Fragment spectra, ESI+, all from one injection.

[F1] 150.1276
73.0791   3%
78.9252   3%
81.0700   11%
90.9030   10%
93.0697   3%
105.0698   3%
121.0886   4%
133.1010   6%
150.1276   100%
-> Ion formula C10H16N+; adduct and structure open. Confidence 0.99. Retention 3.7 min.
Annotated peaks: 81.0700 C6H9+ | 93.0697 C7H9+ | 105.0698 C8H9+ | 121.0886 C8H11N+• | 133.1010 C10H13+ | 150.1276 C10H16N+ precursor

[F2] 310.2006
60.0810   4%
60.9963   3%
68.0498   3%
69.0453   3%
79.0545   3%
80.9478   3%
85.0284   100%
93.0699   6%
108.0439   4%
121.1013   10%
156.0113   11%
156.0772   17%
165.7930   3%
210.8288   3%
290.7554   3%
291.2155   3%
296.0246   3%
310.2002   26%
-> Ion formula C17H28NO4+; adduct and structure open. Likely class: Fatty Acyls. Confidence 0.94. Retention 3.9 min.
Annotated peaks: 60.0810 C3H10N+ | 85.0284 C4H5O2+ | 93.0699 C7H9+ | 108.0439 C6H6NO+ | 121.1013 C9H13+ | 310.2002 C17H28NO4+ precursor

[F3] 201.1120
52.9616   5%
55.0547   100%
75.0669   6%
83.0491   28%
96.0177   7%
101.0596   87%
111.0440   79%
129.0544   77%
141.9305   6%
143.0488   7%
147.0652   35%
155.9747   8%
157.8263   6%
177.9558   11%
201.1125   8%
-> Ion formula C10H17O4+; adduct and structure open. Confidence 1.00. Retention 3.9 min.
Annotated peaks: 55.0547 C4H7+ | 83.0491 C5H7O+ | 101.0596 C5H9O2+ | 111.0440 C6H7O2+ | 129.0544 C6H9O3+ | 147.0652 C6H11O4+ | 201.1125 C10H17O4+ precursor

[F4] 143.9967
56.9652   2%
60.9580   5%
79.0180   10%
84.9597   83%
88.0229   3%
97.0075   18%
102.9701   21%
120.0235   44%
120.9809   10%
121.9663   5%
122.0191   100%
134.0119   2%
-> Unassigned. Retention 4.0 min.

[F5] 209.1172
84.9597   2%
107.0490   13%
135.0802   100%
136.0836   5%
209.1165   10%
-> Ion formula C12H17O3+; adduct and structure open. Confidence 0.99. Retention 4.0 min.
Annotated peaks: 107.0490 C7H7O+ | 135.0802 C9H11O+ | 209.1165 C12H17O3+ precursor

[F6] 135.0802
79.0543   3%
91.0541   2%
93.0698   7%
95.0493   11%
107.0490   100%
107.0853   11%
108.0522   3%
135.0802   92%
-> Ion formula C9H11O+; adduct and structure open. Likely class: Phenol ethers. Confidence 1.00. Retention 4.0 min.
Annotated peaks: 93.0698 C7H9+ | 95.0493 C6H7O+ | 107.0490 C7H7O+ | 107.0853 C8H11+ | 135.0802 C9H11O+ precursor

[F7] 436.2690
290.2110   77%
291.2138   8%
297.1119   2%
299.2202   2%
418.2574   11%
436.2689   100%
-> Ion C24H38NO6+, likely [M+H]+ of C24H37NO6; structure open. Confidence 0.76. Retention 4.0 min.
Annotated peaks: 290.2110 C18H28NO2+ | 418.2574 C24H36NO5+ | 436.2689 C24H38NO6+ precursor

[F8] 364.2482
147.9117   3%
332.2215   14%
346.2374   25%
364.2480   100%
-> Ion formula C21H34NO4+; adduct and structure open. Confidence 0.97. Retention 4.1 min.
Candidates for C21H33NO4 [M+H]+, with the chance of each: Cardiopetalidine, CCN1CC2(C)CCC(O)C34C5CC6CCC(O)(C5C6O)C(O)(CC23)C14, p=22% | COc1cc2c(cc1OCCCO)CCN1CC(CC(C)C)C(O)CC21, p=6% | CCN1CC2(C)CCC(O)C34C1C(CC23)C1(O)CC2(OC)CC4C21CO, p=4% | not listed, p=68%
Annotated peaks: 332.2215 C20H30NO3+ | 346.2374 C21H32NO3+ | 364.2480 C21H34NO4+ precursor

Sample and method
Organism: Homo sapiens
Acquired on: Q Exactive
Clinical group: sleep deprivation
Extract: methanol-water (4:1)
Method: C18 positive mode Q Exactive
Time: Visit2
Sampling clock time: 5:20
Material: blood plasma
Study: ONR Primary - Human-Plasma
Tags: GNPS, metabolomics, sleep, humans
MassIVE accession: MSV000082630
